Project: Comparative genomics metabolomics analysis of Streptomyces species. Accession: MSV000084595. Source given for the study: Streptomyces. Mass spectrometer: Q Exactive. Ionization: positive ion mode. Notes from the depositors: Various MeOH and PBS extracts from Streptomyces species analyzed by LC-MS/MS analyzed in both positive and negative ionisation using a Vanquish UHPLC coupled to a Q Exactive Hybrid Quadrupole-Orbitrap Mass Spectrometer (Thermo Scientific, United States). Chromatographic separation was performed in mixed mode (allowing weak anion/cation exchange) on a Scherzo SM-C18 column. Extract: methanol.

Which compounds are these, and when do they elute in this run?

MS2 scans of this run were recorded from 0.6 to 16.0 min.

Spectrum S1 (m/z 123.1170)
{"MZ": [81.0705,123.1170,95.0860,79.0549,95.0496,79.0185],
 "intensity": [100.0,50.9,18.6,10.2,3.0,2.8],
 "ann": ["C6H9+ loss of C3H6","C9H15+ (precursor)","C7H11+ loss of C2H4","C6H7+ loss of C3H8","",""]}
Call: The ion is C9H15+. (p = 1.00). Retention time: 9.47 min.

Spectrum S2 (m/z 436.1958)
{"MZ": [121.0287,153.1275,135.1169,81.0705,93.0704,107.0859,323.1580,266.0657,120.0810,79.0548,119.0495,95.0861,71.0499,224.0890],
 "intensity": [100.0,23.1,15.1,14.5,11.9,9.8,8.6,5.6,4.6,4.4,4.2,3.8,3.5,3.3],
 "ann": ["C7H5O2+","C10H17O+","C10H15+","C6H9+","C7H9+","C8H11+","","C12H12NO6+","C8H10N+","C6H7+","C8H7O+","","",""]}
Call: The ion is C22H30NO8+. Class: Carboxylic acids and derivatives. (p = 0.95). Retention time: 10.27 min.

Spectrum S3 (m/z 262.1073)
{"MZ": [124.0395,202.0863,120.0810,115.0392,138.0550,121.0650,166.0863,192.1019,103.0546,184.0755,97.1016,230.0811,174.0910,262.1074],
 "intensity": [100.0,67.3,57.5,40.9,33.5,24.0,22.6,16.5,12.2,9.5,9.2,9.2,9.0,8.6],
 "ann": ["C6H6NO2+","C12H12NO2+ loss of C2H4O2","C8H10N+","C5H7O3+","C7H8NO2+","C8H9O+","C9H12NO2+ loss of C5H4O2","C11H14NO2+ loss of C3H2O2","C8H7+","C12H10NO+ loss of C2H6O3","","C13H12NO3+ loss of CH4O","C11H12NO+ loss of C3H4O3","C14H16NO4+ (precursor)"]}
Call: The ion is C14H16NO4+. Class: Carboxylic acids and derivatives. (p = 1.00). Retention time: 9.76 min.

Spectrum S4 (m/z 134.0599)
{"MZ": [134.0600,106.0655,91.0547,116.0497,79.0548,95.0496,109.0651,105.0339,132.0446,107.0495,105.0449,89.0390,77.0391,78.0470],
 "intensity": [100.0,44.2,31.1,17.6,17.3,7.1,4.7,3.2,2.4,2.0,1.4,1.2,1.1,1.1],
 "ann": ["C8H8NO+ (precursor)","C7H8N+ loss of CO","C7H7+ loss of HNCO","C8H6N+ loss of H2O","C6H7+ loss of C2HNO","C6H7O+ loss of C2HN","","C7H5O+ loss of CH3N","","C7H7O+ loss of HCN","","","",""]}
Call: The ion is C8H8NO+. (p = 1.00). Retention time: 9.69 min.

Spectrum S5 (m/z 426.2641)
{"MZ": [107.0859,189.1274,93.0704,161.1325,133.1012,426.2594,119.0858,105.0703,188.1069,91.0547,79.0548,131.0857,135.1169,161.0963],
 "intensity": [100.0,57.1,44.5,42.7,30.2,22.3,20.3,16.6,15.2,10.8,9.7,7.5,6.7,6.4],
 "ann": ["C8H11+","C13H17O+","C7H9+","C12H17+","C10H13+","","C9H11+","C8H9+","C12H14NO+","C7H7+","C6H7+","C10H11+","C10H15+","C11H13O+"]}
Call: The ion is C26H36NO4+. (p = 1.00). Retention time: 9.43 min.

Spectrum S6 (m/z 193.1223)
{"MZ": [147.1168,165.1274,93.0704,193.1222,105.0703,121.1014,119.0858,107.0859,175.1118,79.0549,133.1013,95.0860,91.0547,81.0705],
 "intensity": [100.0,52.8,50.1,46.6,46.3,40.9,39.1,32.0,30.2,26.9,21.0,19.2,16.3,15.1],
 "ann": ["C11H15+ loss of CH2O2","C11H17O+ loss of CO","C7H9+","C12H17O2+ (precursor)","C8H9+ loss of C4H8O2","C9H13+ loss of C3H4O2","C9H11+ loss of C3H6O2","C8H11+ loss of C4H6O2","C12H15O+ loss of H2O","C6H7+","C10H13+ loss of C2H4O2","C7H11+ loss of C5H6O2","C7H7+","C6H9+"]}
Call: The ion is C12H17O2+. (p = 1.00). Retention time: 9.50 min.

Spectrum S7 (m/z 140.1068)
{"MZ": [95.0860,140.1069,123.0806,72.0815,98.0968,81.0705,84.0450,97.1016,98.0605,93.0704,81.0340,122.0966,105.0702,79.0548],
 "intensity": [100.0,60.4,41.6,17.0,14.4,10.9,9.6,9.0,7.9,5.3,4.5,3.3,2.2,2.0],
 "ann": ["C7H11+ loss of CH3NO","C8H14NO+ (precursor)","C8H11O+ loss of NH3","C4H10N+ loss of C4H4O","C6H12N+ loss of C2H2O","C6H9+ loss of C2H5NO","C4H6NO+ loss of C4H8","C7H13+ loss of HNCO","C5H8NO+ loss of C3H6","C7H9+ loss of CH5NO","C5H5O+ loss of C3H9N","","",""]}
Call: The ion is C8H14NO+. (p = 1.00). Retention time: 9.68 min.

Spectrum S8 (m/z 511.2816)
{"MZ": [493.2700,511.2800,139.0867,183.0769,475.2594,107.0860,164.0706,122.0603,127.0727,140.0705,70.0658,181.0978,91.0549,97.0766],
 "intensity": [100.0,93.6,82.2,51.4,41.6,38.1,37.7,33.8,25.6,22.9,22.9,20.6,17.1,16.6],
 "ann": ["C29H37N2O5+ loss of H2O","C29H39N2O6+ (precursor)","C7H11N2O+","C8H11N2O3+","C29H35N2O4+ loss of 2 H2O","C8H11+","C9H10NO2+","C7H8NO+","","C7H10NO2+","C4H8N+","C9H13N2O2+","C7H7+","C5H9N2+"]}
Call: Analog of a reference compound (CC(=O)C1C(C)CC2C1C=CC1C3CC=CC(=O)NCCCc4[nH]c(O)c(c4O)C(=O)C=CC3CC12); mass difference +18.0106, +H2O. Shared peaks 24, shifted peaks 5. Ion formula C29H39N2O6+. The scaffold is a hypothesis. Retention time: 10.18 min.

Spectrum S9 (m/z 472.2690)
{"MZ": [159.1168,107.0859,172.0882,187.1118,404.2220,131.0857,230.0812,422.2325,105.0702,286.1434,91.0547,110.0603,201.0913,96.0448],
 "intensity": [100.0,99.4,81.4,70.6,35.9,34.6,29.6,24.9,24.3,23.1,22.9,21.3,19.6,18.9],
 "ann": ["C12H15+","C8H11+","C12H12O+•","C13H15O+","C26H30NO3+ loss of CH8O3","C10H11+","C13H12NO3+","C26H32NO4+ loss of CH6O2","C8H9+","C17H20NO3+","C7H7+","C6H8NO+","C13H13O2+","C5H6NO+"]}
Call: The ion is C27H38NO6+. (p = 0.97). Retention time: 9.52 min.

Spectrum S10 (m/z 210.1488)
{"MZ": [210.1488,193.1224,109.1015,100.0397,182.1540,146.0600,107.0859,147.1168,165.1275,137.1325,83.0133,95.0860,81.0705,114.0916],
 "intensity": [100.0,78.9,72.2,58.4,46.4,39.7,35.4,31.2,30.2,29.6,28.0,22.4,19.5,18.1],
 "ann": ["C12H20NO2+ (precursor)","C12H17O2+ loss of NH3","C8H13+","C4H6NO2+","C11H20NO+ loss of CO","","C8H11+","C11H15+ loss of CH5NO2","C11H17O+ loss of CH3NO","C10H17+ loss of C2H3NO2","C4H3O2+","C7H11+","C6H9+","C6H12NO+ loss of C6H8O"]}
Call: The ion is C12H20NO2+. (p = 0.93). Retention time: 9.49 min.

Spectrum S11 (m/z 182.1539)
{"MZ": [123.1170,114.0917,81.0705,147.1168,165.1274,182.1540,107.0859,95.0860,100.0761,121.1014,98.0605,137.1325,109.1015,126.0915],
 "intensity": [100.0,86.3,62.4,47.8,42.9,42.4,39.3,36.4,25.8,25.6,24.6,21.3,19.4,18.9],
 "ann": ["C9H15+ loss of C2H5NO","C6H12NO+ loss of C5H8","C6H9+","C11H15+ loss of H2O + NH3","C11H17O+ loss of NH3","C11H20NO+ (precursor)","C8H11+ loss of C3H9NO","C7H11+ loss of C4H9NO","C5H10NO+ loss of C6H10","C9H13+ loss of C2H7NO","C5H8NO+ loss of C6H12","C10H17+ loss of CH3NO","C8H13+ loss of C3H7NO","C7H12NO+ loss of C4H8"]}
Call: The ion is C11H20NO+. (p = 0.99). Retention time: 9.47 min.

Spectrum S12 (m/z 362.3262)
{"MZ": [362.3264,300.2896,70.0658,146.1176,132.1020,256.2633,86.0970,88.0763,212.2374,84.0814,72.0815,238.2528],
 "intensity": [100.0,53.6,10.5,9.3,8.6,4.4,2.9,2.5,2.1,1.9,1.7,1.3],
 "ann": ["C20H44NO4+ (precursor)","C18H38NO2+ loss of C2H6O2","C4H8N+","C7H16NO2+","C6H14NO2+","C16H34NO+","C5H12N+","C4H10NO+","C14H30N+","","",""]}
Call: The ion is C20H44NO4+. Class: Organonitrogen compounds. (p = 0.93). Retention time: 9.46 min.

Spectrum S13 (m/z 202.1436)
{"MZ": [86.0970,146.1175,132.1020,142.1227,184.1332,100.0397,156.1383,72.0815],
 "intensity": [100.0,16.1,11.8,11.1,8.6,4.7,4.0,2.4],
 "ann": ["C5H12N+","C7H16NO2+ loss of C3H4O","C6H14NO2+ loss of C4H6O","C8H16NO+ loss of C2H4O2","C10H18NO2+ loss of H2O","C4H6NO2+","C9H18NO+ loss of CH2O2",""]}
Call: C10H20NO3+; most likely C10H19NO3 as [M+H]+. No structure assigned. Class: Carboxylic acids and derivatives. (p = 0.99). Retention time: 9.57 min.

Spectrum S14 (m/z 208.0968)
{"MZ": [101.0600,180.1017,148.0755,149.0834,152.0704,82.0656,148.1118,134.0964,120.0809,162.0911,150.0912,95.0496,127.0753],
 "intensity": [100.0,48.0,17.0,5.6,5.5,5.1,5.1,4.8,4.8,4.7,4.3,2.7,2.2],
 "ann": ["C5H9O2+","C10H14NO2+ loss of CO","C9H10NO+ loss of C2H4O2","","C8H10NO2+ loss of C3H4O","C5H8N+","","C9H12N+ loss of C2H2O3","C8H10N+ loss of C3H4O3","C10H12NO+ loss of CH2O2","C9H12NO+ loss of C2H2O2","",""]}
Call: The ion is C11H14NO3+. (p = 0.99). Retention time: 9.89 min.

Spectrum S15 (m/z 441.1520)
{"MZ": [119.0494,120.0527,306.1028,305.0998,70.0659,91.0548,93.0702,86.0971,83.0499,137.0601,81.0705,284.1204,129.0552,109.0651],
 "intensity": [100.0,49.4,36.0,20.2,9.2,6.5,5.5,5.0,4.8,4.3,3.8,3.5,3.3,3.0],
 "ann": ["C8H7O+","","","C14H18NaO6+","","C7H7+","C7H9+","","C5H7O+","C8H9O2+","","","",""]}
Call: C22H26NaO8+; most likely C22H26O8 as [M+Na]+. No structure assigned. Class: Benzene and substituted derivatives. (p = 0.93). Retention time: 10.25 min.

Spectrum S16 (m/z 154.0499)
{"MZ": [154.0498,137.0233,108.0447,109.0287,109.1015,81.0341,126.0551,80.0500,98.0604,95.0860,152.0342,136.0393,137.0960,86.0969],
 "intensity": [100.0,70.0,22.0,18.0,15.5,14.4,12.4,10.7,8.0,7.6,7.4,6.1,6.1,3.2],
 "ann": ["C7H8NO3+ (precursor)","C7H5O3+ loss of NH3","C6H6NO+ loss of CH2O2","C6H5O2+ loss of CH3NO","","C5H5O+ loss of C2H3NO2","C6H8NO2+ loss of CO","C5H6N+ loss of C2H2O3","C5H8NO+ loss of C2O2","","","C7H6NO2+ loss of H2O","",""]}
Call: C7H8NO3+; most likely C7H7NO3 as [M+H]+. No structure assigned. (p = 0.75). Retention time: 10.27 min.

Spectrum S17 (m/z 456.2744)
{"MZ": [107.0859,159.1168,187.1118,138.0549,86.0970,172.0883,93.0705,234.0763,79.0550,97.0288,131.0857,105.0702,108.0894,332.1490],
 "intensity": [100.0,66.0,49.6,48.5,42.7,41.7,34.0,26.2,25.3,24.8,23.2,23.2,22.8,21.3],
 "ann": ["C8H11+","C12H15+","C13H15O+","C7H8NO2+","C5H12N+","C12H12O+•","C7H9+","C12H12NO4+","C6H7+","C5H5O2+","C10H11+","C8H9+","","C18H22NO5+"]}
Call: Ion formula probably C27H38NO5+. (p = 0.78). Retention time: 9.54 min.

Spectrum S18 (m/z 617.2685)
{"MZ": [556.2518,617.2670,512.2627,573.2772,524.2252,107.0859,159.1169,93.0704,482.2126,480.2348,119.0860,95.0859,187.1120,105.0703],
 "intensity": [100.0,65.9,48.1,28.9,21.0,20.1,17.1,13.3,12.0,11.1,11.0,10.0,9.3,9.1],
 "ann": ["C28H39NNaO9+ loss of CH3NO2","C29H42N2NaO11+ (precursor)","C27H39NNaO7+","","C27H35NNaO8+ loss of C2H7NO3","C8H11+","C12H15+","C7H9+","C22H35NaO10+•","","C9H11+","C7H11+","C13H15O+","C8H9+"]}
Call: C29H42N2NaO11+; most likely C29H42N2O11 as [M+Na]+. No structure assigned. (p = 0.97). Retention time: 9.84 min.

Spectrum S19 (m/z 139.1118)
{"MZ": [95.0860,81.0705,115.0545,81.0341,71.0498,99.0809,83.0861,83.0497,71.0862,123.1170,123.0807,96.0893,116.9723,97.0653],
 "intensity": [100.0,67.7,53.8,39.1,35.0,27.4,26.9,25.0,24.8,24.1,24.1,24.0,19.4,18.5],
 "ann": ["C7H11+ loss of C2H4O","C6H9+ loss of C3H6O","","C5H5O+ loss of C4H10","C4H7O+ loss of C5H8","C6H11O+ loss of C3H4","C6H11+ loss of C3H4O","C5H7O+ loss of C4H8","C5H11+ loss of C4H4O","","C8H11O+ loss of CH4","","","C6H9O+ loss of C3H6"]}
Call: The ion is C9H15O+. (p = 0.99). Retention time: 10.03 min.

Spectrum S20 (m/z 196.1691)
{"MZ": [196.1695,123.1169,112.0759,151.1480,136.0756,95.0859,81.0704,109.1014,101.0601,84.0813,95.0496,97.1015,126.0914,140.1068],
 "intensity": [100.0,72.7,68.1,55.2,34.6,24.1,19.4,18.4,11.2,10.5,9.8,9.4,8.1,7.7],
 "ann": ["C12H22NO+ (precursor)","C9H15+ loss of C3H7NO","C6H10NO+ loss of C6H12","C11H19+ loss of CH3NO","","C7H11+","C6H9+","C8H13+ loss of C4H9NO","","C5H10N+","C6H7O+","C7H13+ loss of C5H9NO","C7H12NO+ loss of C5H10","C8H14NO+ loss of C4H8"]}
Call: The ion is C12H22NO+. (p = 1.00). Retention time: 9.70 min.

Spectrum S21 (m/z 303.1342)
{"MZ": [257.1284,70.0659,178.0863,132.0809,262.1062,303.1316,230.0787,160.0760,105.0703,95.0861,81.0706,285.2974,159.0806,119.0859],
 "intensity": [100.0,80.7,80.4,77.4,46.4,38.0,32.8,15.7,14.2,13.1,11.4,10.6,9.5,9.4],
 "ann": ["C15H17N2O2+ loss of CH2O2","C4H8N+","C10H12NO2+","C9H10N+","","C16H19N2O4+ (precursor)","","C10H10NO+","C8H9+","C7H11+","C6H9+","","C11H11O+","C9H11+"]}
Call: The ion is C16H19N2O4+. Class: Carboxylic acids and derivatives. (p = 1.00). Retention time: 10.14 min.

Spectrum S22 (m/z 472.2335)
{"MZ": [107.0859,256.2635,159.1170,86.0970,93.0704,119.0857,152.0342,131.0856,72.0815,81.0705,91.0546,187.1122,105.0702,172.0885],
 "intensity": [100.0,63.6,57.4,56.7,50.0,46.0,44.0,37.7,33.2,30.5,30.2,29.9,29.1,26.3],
 "ann": ["C8H11+","","C12H15+","C5H12N+","C7H9+","C9H11+","C7H6NO3+","C10H11+","C4H10N+","C6H9+","C7H7+","C13H15O+","C8H9+","C12H12O+•"]}
Call: The ion is C26H34NO7+. (p = 0.94). Retention time: 9.93 min.

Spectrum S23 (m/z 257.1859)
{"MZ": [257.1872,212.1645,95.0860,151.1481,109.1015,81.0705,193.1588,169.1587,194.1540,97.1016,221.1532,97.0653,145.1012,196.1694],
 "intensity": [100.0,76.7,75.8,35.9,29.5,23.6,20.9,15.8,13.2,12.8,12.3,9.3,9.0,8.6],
 "ann": ["C13H25N2O3+ (precursor)","C12H22NO2+ loss of CH3NO","C7H11+","C11H19+","C8H13+","C6H9+","","C11H21O+ loss of C2H4N2O2","C12H20NO+ loss of CH5NO2","C7H13+","","C6H9O+","C11H13+","C12H22NO+ loss of CH3NO2"]}
Call: C13H25N2O3+; most likely C13H24N2O3 as [M+H]+. No structure assigned. Class: Carboxylic acids and derivatives. (p = 0.92). Retention time: 9.90 min.

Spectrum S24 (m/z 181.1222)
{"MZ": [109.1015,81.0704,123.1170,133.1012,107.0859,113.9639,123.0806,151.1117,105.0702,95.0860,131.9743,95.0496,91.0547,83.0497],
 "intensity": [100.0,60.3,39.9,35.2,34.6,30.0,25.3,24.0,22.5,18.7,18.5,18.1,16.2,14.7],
 "ann": ["C8H13+ loss of C3H4O2","C6H9+","C9H15+ loss of C2H2O2","C10H13+ loss of CH4O2","C8H11+ loss of C3H6O2","","C8H11O+ loss of C3H6O","C10H15O+ loss of CH2O","C8H9+ loss of C3H8O2","C7H11+ loss of C4H6O2","","C6H7O+ loss of C5H10O","C7H7+ loss of C4H10O2","C5H7O+ loss of C6H10O"]}
Call: The ion is C11H17O2+. (p = 0.92). Retention time: 9.82 min.

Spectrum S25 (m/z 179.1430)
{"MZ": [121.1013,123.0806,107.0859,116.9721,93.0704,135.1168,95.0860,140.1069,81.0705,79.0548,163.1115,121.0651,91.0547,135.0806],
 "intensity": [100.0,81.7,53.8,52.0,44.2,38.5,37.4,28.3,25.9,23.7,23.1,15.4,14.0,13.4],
 "ann": ["C9H13+ loss of C3H6O","C8H11O+ loss of C4H8","C8H11+ loss of C4H8O","","C7H9+ loss of C5H10O","C10H15+ loss of C2H4O","C7H11+ loss of C5H8O","","C6H9+ loss of C6H10O","C6H7+","C11H15O+ loss of CH4","C8H9O+ loss of C4H10","C7H7+ loss of C5H12O","C9H11O+ loss of C3H8"]}
Call: The ion is C12H19O+. (p = 1.00). Retention time: 9.77 min.

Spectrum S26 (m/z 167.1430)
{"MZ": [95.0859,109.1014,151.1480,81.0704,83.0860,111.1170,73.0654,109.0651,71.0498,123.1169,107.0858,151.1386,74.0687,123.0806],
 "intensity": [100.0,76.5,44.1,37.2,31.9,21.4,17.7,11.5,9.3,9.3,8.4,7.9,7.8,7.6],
 "ann": ["C7H11+ loss of C4H8O","C8H13+ loss of C3H6O","","C6H9+ loss of C5H10O","C6H11+ loss of C5H8O","C8H15+ loss of C3H4O","C4H9O+ loss of C7H10","C7H9O+ loss of C4H10","C4H7O+ loss of C7H12","C9H15+ loss of C2H4O","C8H11+ loss of C3H8O","","","C8H11O+ loss of C3H8"]}
Call: The ion is C11H19O+. (p = 1.00). Retention time: 9.59 min.

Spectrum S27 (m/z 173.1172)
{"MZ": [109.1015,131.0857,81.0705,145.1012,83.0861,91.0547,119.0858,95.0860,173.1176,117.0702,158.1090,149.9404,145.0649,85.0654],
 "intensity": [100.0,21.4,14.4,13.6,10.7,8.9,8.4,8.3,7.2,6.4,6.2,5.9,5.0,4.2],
 "ann": ["C8H13+ loss of CH2O2 + H2O","","C6H9+ loss of C3H8O3","","C6H11+ loss of C3H6O3","C7H7+ loss of C2H10O3","C9H11+ loss of 3 H2O","C7H11+ loss of C2H6O3","C9H17O3+ (precursor)","","","","","C5H9O+ loss of C4H8O2"]}
Call: C9H17O3+; most likely C9H16O3 as [M+H]+. No structure assigned. (p = 0.94). Retention time: 9.90 min.
Candidates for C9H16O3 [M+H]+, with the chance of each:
- FA 9:1+1O, O=CCCCCCCCC(=O)O (7%)
- 8-oxo-nonanoic acid, CC(=O)CCCCCCC(=O)O (3%)
- other (90%)

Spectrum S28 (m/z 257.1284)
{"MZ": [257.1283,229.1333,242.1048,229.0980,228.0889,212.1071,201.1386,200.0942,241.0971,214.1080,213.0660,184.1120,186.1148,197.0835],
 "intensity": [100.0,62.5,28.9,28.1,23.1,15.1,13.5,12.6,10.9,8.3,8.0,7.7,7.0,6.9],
 "ann": ["C15H17N2O2+ (precursor)","C14H17N2O+ loss of CO","C14H14N2O2+•","C13H13N2O2+ loss of C2H4","C13H12N2O2+•","C14H14NO+ loss of CH3NO","C13H17N2+ loss of C2O2","C12H12N2O+•","C14H13N2O2+ loss of CH4","","C12H9N2O2+ loss of C3H8","C13H14N+ loss of C2H3NO2","C12H14N2+•","C13H11NO+•"]}
Call: The ion is C15H17N2O2+. (p = 1.00). Retention time: 10.10 min.

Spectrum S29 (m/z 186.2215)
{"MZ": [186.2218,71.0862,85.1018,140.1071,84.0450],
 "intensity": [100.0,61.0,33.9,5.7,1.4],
 "ann": ["C12H28N+ (precursor)","C5H11+","C6H13+","",""]}
Call: The ion is C12H28N+. Class: Organonitrogen compounds. (p = 1.00). Retention time: 9.45 min.

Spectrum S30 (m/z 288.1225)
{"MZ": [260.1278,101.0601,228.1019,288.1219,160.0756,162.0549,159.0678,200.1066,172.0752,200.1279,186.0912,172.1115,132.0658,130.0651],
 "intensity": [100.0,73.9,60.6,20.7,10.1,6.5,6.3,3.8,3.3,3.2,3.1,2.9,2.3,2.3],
 "ann": ["C15H18NO3+ loss of CO","C5H9O2+","C14H14NO2+ loss of C2H4O2","C16H18NO4+ (precursor)","C10H10NO+","C9H8NO2+","","","","","","","",""]}
Call: The ion is C16H18NO4+. (p = 0.99). Retention time: 9.75 min.

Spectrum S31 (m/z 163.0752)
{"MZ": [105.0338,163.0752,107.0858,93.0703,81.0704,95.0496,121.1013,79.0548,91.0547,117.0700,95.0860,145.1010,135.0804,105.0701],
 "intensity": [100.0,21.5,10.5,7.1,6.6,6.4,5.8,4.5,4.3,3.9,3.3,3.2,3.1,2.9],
 "ann": ["C7H5O+ loss of C3H6O","C10H11O2+ (precursor)","C8H11+ loss of C2O2","C7H9+ loss of C3H2O2","C6H9+ loss of C4H2O2","C6H7O+ loss of C4H4O","","C6H7+ loss of C4H4O2","C7H7+ loss of C3H4O2","","","","",""]}
Call: The ion is C10H11O2+. (p = 1.00). Retention time: 9.63 min.

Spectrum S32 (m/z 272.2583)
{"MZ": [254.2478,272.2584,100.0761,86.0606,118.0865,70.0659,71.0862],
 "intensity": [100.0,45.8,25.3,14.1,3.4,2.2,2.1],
 "ann": ["C16H32NO+ loss of H2O","C16H34NO2+ (precursor)","C5H10NO+","C4H8NO+","","",""]}
Call: C16H34NO2+; most likely C16H33NO2 as [M+H]+. No structure assigned. (p = 0.80). Retention time: 9.49 min.
Candidates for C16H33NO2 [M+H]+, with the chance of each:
- CCCCCCCCCCCCN1CCOC(O)C1 (in silico) (11%)
- other (89%)
